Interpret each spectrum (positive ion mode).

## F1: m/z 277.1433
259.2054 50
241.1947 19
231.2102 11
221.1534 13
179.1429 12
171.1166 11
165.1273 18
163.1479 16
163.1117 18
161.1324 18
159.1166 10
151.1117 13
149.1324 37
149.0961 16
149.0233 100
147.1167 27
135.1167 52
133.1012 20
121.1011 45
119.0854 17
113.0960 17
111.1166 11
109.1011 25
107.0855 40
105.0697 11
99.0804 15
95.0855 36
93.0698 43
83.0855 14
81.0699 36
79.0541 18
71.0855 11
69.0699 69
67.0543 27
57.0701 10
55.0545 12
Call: The ion is C16H21O4+. Estimated probability 0.98. Elutes at 817 s.
Peak formulas, by exact mass: 55.0545 = C4H7+; 57.0701 = C4H9+; 67.0543 = C5H7+; 69.0699 = C5H9+; 71.0855 = C5H11+; 79.0541 = C6H7+; 81.0699 = C6H9+; 83.0855 = C6H11+; 93.0698 = C7H9+; 95.0855 = C7H11+; 99.0804 = C6H11O+; 105.0697 = C8H9+; 107.0855 = C8H11+; 109.1011 = C8H13+; 111.1166 = C8H15+; 113.0960 = C7H13O+; 119.0854 = C9H11+; 121.1011 = C9H13+; 133.1012 = C10H13+; 135.1167 = C10H15+; 147.1167 = C11H15+; 149.0233 = C8H5O3+; 149.0961 = C10H13O+; 149.1324 = C11H17+; 151.1117 = C10H15O+; 159.1166 = C12H15+; 161.1324 = C12H17+; 163.1117 = C11H15O+; 163.1479 = C12H19+; 165.1273 = C11H17O+; 171.1166 = C13H15+; 179.1429 = C12H19O+; 221.1534 = C14H21O2+

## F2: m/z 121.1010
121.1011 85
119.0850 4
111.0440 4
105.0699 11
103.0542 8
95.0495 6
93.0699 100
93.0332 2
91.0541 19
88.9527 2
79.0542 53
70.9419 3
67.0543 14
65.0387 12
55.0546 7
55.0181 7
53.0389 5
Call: The ion is C9H13+. Estimated probability 1.00. Elutes at 822 s.
Peak formulas, by exact mass: 53.0389 = C4H5+; 55.0546 = C4H7+; 65.0387 = C5H5+; 67.0543 = C5H7+; 79.0542 = C6H7+; 91.0541 = C7H7+; 93.0699 = C7H9+; 105.0699 = C8H9+; 121.1011 = precursor

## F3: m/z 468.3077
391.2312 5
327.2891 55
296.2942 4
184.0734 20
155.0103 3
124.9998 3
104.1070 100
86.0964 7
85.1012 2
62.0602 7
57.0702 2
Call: The ion is C22H47NO7P+. Class: Glycerophospholipids. Estimated probability 1.00. Elutes at 822 s.
Peak formulas, by exact mass: 62.0602 = C2H8NO+; 86.0964 = C5H12N+; 104.1070 = C5H14NO+; 184.0734 = C5H15NO4P+; 327.2891 = C20H39O3+

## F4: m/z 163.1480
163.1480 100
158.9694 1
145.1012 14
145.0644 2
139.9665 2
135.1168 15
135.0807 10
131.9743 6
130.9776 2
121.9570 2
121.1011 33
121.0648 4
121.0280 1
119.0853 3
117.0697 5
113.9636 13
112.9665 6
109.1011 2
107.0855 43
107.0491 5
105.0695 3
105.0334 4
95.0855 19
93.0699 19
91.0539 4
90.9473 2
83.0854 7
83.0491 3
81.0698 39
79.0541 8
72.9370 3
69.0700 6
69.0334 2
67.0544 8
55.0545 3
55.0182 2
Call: The ion is C12H19+. Estimated probability 0.99. Elutes at 823 s.
Peak formulas, by exact mass: 55.0545 = C4H7+; 67.0544 = C5H7+; 69.0700 = C5H9+; 79.0541 = C6H7+; 81.0698 = C6H9+; 83.0854 = C6H11+; 91.0539 = C7H7+; 93.0699 = C7H9+; 95.0855 = C7H11+; 105.0695 = C8H9+; 107.0855 = C8H11+; 109.1011 = C8H13+; 119.0853 = C9H11+; 121.1011 = C9H13+; 135.1168 = C10H15+; 163.1480 = precursor

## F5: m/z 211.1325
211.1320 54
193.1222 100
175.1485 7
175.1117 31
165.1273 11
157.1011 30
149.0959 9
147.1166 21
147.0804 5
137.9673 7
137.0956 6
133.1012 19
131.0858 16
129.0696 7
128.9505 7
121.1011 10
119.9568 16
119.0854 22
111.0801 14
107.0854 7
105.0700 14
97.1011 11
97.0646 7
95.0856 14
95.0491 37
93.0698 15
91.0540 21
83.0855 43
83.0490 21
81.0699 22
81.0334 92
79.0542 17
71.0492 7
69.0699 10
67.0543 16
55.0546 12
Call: The ion is C12H19O3+. Estimated probability 1.00. Elutes at 828 s.
Peak formulas, by exact mass: 55.0546 = C4H7+; 67.0543 = C5H7+; 69.0699 = C5H9+; 71.0492 = C4H7O+; 79.0542 = C6H7+; 81.0334 = C5H5O+; 81.0699 = C6H9+; 83.0490 = C5H7O+; 83.0855 = C6H11+; 91.0540 = C7H7+; 93.0698 = C7H9+; 95.0491 = C6H7O+; 95.0856 = C7H11+; 97.0646 = C6H9O+; 97.1011 = C7H13+; 105.0700 = C8H9+; 107.0854 = C8H11+; 111.0801 = C7H11O+; 119.0854 = C9H11+; 121.1011 = C9H13+; 129.0696 = C10H9+; 131.0858 = C10H11+; 133.1012 = C10H13+; 137.0956 = C9H13O+; 147.0804 = C10H11O+; 147.1166 = C11H15+; 149.0959 = C10H13O+; 157.1011 = C12H13+; 165.1273 = C11H17O+; 175.1117 = C12H15O+; 193.1222 = C12H17O2+; 211.1320 = precursor

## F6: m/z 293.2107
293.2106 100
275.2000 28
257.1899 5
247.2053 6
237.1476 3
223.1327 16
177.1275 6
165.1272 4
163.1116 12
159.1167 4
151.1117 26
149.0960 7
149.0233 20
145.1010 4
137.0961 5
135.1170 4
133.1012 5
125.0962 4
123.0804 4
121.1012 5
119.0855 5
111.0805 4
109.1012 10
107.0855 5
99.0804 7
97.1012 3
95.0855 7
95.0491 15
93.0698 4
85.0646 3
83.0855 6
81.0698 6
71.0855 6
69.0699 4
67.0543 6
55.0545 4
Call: The ion is C18H29O3+. Estimated probability 1.00. Elutes at 828 s.
Peak formulas, by exact mass: 55.0545 = C4H7+; 67.0543 = C5H7+; 69.0699 = C5H9+; 71.0855 = C5H11+; 81.0698 = C6H9+; 83.0855 = C6H11+; 85.0646 = C5H9O+; 93.0698 = C7H9+; 95.0491 = C6H7O+; 95.0855 = C7H11+; 97.1012 = C7H13+; 99.0804 = C6H11O+; 107.0855 = C8H11+; 109.1012 = C8H13+; 111.0805 = C7H11O+; 119.0855 = C9H11+; 121.1012 = C9H13+; 123.0804 = C8H11O+; 125.0962 = C8H13O+; 133.1012 = C10H13+; 135.1170 = C10H15+; 137.0961 = C9H13O+; 145.1010 = C11H13+; 149.0960 = C10H13O+; 151.1117 = C10H15O+; 159.1167 = C12H15+; 163.1116 = C11H15O+; 165.1272 = C11H17O+; 177.1275 = C12H17O+; 223.1327 = C13H19O3+; 237.1476 = C14H21O3+; 247.2053 = C17H27O+; 257.1899 = C18H25O+; 275.2000 = C18H27O2+; 293.2106 = precursor

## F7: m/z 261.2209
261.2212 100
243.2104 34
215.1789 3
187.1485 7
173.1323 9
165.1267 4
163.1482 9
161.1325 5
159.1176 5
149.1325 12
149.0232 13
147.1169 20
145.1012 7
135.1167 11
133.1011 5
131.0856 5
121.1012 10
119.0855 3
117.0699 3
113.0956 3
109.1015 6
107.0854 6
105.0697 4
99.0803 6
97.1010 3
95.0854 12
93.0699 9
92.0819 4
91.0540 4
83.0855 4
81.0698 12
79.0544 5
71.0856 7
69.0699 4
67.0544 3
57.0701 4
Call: The ion is C18H29O+. Class: Fatty Acyls. Estimated probability 1.00. Elutes at 830 s.
Peak formulas, by exact mass: 57.0701 = C4H9+; 67.0544 = C5H7+; 69.0699 = C5H9+; 71.0856 = C5H11+; 79.0544 = C6H7+; 81.0698 = C6H9+; 83.0855 = C6H11+; 91.0540 = C7H7+; 93.0699 = C7H9+; 95.0854 = C7H11+; 97.1010 = C7H13+; 99.0803 = C6H11O+; 105.0697 = C8H9+; 107.0854 = C8H11+; 109.1015 = C8H13+; 113.0956 = C7H13O+; 117.0699 = C9H9+; 119.0855 = C9H11+; 121.1012 = C9H13+; 131.0856 = C10H11+; 133.1011 = C10H13+; 135.1167 = C10H15+; 145.1012 = C11H13+; 147.1169 = C11H15+; 149.1325 = C11H17+; 159.1176 = C12H15+; 161.1325 = C12H17+; 163.1482 = C12H19+; 165.1267 = C11H17O+; 173.1323 = C13H17+; 187.1485 = C14H19+; 215.1789 = C16H23+; 243.2104 = C18H27+; 261.2212 = precursor

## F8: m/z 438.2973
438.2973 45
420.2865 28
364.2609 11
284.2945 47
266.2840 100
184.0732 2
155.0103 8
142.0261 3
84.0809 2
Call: [M+H]+ of LPE O-16:1, C21H44NO6P; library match, given at the level the spectrum supports. Belongs to ether lysophosphatidylethanolamine. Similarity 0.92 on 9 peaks. Elutes at 830 s.
Peak formulas, by exact mass: 84.0809 = C5H10N+; 142.0261 = C2H9NO4P+; 155.0103 = C3H8O5P+; 266.2840 = C18H36N+; 284.2945 = C18H38NO+; 364.2609 = C18H39NO4P+; 420.2865 = C21H43NO5P+; 438.2973 = precursor

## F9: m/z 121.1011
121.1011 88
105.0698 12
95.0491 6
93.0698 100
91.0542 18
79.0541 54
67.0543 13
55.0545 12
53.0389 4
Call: The ion is C9H13+. Estimated probability 1.00. Elutes at 833 s.
Peak formulas, by exact mass: 53.0389 = C4H5+; 55.0545 = C4H7+; 67.0543 = C5H7+; 79.0541 = C6H7+; 91.0542 = C7H7+; 93.0698 = C7H9+; 105.0698 = C8H9+; 121.1011 = precursor

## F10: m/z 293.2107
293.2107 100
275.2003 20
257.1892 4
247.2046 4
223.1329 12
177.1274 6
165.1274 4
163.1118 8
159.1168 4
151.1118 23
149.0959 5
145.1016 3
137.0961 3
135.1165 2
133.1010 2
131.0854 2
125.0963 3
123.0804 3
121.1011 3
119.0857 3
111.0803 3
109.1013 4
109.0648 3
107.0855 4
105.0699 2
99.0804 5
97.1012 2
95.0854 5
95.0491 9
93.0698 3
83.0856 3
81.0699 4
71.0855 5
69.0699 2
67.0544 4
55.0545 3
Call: The ion is C18H29O3+. Estimated probability 1.00. Elutes at 837 s.
Peak formulas, by exact mass: 55.0545 = C4H7+; 67.0544 = C5H7+; 69.0699 = C5H9+; 71.0855 = C5H11+; 81.0699 = C6H9+; 83.0856 = C6H11+; 93.0698 = C7H9+; 95.0491 = C6H7O+; 95.0854 = C7H11+; 97.1012 = C7H13+; 99.0804 = C6H11O+; 105.0699 = C8H9+; 107.0855 = C8H11+; 109.0648 = C7H9O+; 109.1013 = C8H13+; 111.0803 = C7H11O+; 119.0857 = C9H11+; 121.1011 = C9H13+; 123.0804 = C8H11O+; 125.0963 = C8H13O+; 131.0854 = C10H11+; 133.1010 = C10H13+; 135.1165 = C10H15+; 137.0961 = C9H13O+; 145.1016 = C11H13+; 149.0959 = C10H13O+; 151.1118 = C10H15O+; 159.1168 = C12H15+; 163.1118 = C11H15O+; 165.1274 = C11H17O+; 177.1274 = C12H17O+; 223.1329 = C13H19O3+; 247.2046 = C17H27O+; 257.1892 = C18H25O+; 275.2003 = C18H27O2+; 293.2107 = precursor

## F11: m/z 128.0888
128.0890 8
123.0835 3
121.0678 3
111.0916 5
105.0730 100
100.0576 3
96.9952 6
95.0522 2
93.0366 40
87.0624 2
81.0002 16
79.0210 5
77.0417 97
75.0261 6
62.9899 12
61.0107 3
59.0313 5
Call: Unknown. Elutes at 838 s.

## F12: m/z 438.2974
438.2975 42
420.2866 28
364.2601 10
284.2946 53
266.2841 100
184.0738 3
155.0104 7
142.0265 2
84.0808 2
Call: [M+H]+ of LPE O-16:1, C21H44NO6P; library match, given at the level the spectrum supports. Compound class: ether lysophosphatidylethanolamine. Elutes at 845 s.
Peak formulas, by exact mass: 84.0808 = C5H10N+; 142.0265 = C2H9NO4P+; 155.0104 = C3H8O5P+; 266.2841 = C18H36N+; 284.2946 = C18H38NO+; 364.2601 = C18H39NO4P+; 420.2866 = C21H43NO5P+; 438.2975 = precursor

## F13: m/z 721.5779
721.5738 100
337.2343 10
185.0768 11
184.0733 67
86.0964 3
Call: Not annotated. Elutes at 847 s.

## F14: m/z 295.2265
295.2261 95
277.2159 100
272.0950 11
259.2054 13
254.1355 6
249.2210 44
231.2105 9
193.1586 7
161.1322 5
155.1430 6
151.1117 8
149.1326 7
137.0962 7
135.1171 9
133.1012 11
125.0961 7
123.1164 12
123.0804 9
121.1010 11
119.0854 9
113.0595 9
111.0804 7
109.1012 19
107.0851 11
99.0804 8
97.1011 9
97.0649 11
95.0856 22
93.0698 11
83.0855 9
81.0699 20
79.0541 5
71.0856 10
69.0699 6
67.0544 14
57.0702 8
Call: The ion is C18H31O3+. Estimated probability 1.00. Elutes at 847 s.
Peak formulas, by exact mass: 57.0702 = C4H9+; 67.0544 = C5H7+; 69.0699 = C5H9+; 71.0856 = C5H11+; 79.0541 = C6H7+; 81.0699 = C6H9+; 83.0855 = C6H11+; 93.0698 = C7H9+; 95.0856 = C7H11+; 97.0649 = C6H9O+; 97.1011 = C7H13+; 99.0804 = C6H11O+; 107.0851 = C8H11+; 109.1012 = C8H13+; 111.0804 = C7H11O+; 113.0595 = C6H9O2+; 119.0854 = C9H11+; 121.1010 = C9H13+; 123.0804 = C8H11O+; 123.1164 = C9H15+; 125.0961 = C8H13O+; 133.1012 = C10H13+; 135.1171 = C10H15+; 137.0962 = C9H13O+; 149.1326 = C11H17+; 151.1117 = C10H15O+; 155.1430 = C10H19O+; 161.1322 = C12H17+; 193.1586 = C13H21O+; 231.2105 = C17H27+; 249.2210 = C17H29O+; 259.2054 = C18H27O+; 277.2159 = C18H29O2+; 295.2261 = precursor

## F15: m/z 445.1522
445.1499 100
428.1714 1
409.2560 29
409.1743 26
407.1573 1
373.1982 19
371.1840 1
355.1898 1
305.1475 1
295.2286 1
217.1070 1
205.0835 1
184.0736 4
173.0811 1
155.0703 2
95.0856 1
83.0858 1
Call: Not annotated. Elutes at 852 s.

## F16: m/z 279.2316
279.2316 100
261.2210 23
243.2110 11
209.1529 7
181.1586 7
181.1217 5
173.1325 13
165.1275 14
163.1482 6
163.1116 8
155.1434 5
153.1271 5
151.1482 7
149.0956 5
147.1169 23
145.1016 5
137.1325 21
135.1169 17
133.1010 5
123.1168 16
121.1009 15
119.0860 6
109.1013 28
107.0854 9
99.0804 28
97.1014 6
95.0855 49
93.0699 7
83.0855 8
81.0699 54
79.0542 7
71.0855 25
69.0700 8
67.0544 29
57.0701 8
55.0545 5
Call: The ion is C18H31O2+. Class: Fatty Acyls. Estimated probability 1.00. Elutes at 855 s.
Peak formulas, by exact mass: 55.0545 = C4H7+; 57.0701 = C4H9+; 67.0544 = C5H7+; 69.0700 = C5H9+; 71.0855 = C5H11+; 79.0542 = C6H7+; 81.0699 = C6H9+; 83.0855 = C6H11+; 93.0699 = C7H9+; 95.0855 = C7H11+; 97.1014 = C7H13+; 99.0804 = C6H11O+; 107.0854 = C8H11+; 109.1013 = C8H13+; 119.0860 = C9H11+; 121.1009 = C9H13+; 123.1168 = C9H15+; 133.1010 = C10H13+; 135.1169 = C10H15+; 137.1325 = C10H17+; 145.1016 = C11H13+; 147.1169 = C11H15+; 149.0956 = C10H13O+; 151.1482 = C11H19+; 153.1271 = C10H17O+; 155.1434 = C10H19O+; 163.1116 = C11H15O+; 163.1482 = C12H19+; 165.1275 = C11H17O+; 181.1217 = C11H17O2+; 181.1586 = C12H21O+; 209.1529 = C13H21O2+; 243.2110 = C18H27+; 261.2210 = C18H29O+; 279.2316 = precursor

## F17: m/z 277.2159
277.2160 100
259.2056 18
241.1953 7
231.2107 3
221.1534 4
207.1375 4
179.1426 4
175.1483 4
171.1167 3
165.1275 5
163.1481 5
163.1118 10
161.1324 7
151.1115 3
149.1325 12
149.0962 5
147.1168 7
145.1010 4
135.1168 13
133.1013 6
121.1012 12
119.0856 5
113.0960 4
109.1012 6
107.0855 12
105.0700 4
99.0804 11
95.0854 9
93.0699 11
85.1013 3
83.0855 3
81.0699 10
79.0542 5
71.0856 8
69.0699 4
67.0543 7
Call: The ion is C18H29O2+. Class: Fatty Acyls. Estimated probability 1.00. Elutes at 856 s.
Peak formulas, by exact mass: 67.0543 = C5H7+; 69.0699 = C5H9+; 71.0856 = C5H11+; 79.0542 = C6H7+; 81.0699 = C6H9+; 83.0855 = C6H11+; 85.1013 = C6H13+; 93.0699 = C7H9+; 95.0854 = C7H11+; 99.0804 = C6H11O+; 105.0700 = C8H9+; 107.0855 = C8H11+; 109.1012 = C8H13+; 113.0960 = C7H13O+; 119.0856 = C9H11+; 121.1012 = C9H13+; 133.1013 = C10H13+; 135.1168 = C10H15+; 145.1010 = C11H13+; 147.1168 = C11H15+; 149.0962 = C10H13O+; 149.1325 = C11H17+; 151.1115 = C10H15O+; 161.1324 = C12H17+; 163.1118 = C11H15O+; 163.1481 = C12H19+; 165.1275 = C11H17O+; 175.1483 = C13H19+; 179.1426 = C12H19O+; 207.1375 = C13H19O2+; 221.1534 = C14H21O2+; 231.2107 = C17H27+; 241.1953 = C18H25+; 259.2056 = C18H27O+; 277.2160 = precursor

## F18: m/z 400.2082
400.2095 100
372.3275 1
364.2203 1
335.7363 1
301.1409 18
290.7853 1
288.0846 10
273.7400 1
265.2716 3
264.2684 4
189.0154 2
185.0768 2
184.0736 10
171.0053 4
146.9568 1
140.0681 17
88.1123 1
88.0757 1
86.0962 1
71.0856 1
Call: Not annotated. Elutes at 857 s.

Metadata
Organism or sample type: Homo sapiens
Preparation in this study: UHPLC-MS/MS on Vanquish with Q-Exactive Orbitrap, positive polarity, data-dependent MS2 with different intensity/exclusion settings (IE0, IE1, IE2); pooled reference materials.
Material: serum (reference material SRM 909c)
Method: LC-MS/MS positive, data-dependent MS2 setting IE1
Data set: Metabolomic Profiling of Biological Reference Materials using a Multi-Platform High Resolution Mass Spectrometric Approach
Keywords: Metabolomics, Biofluid
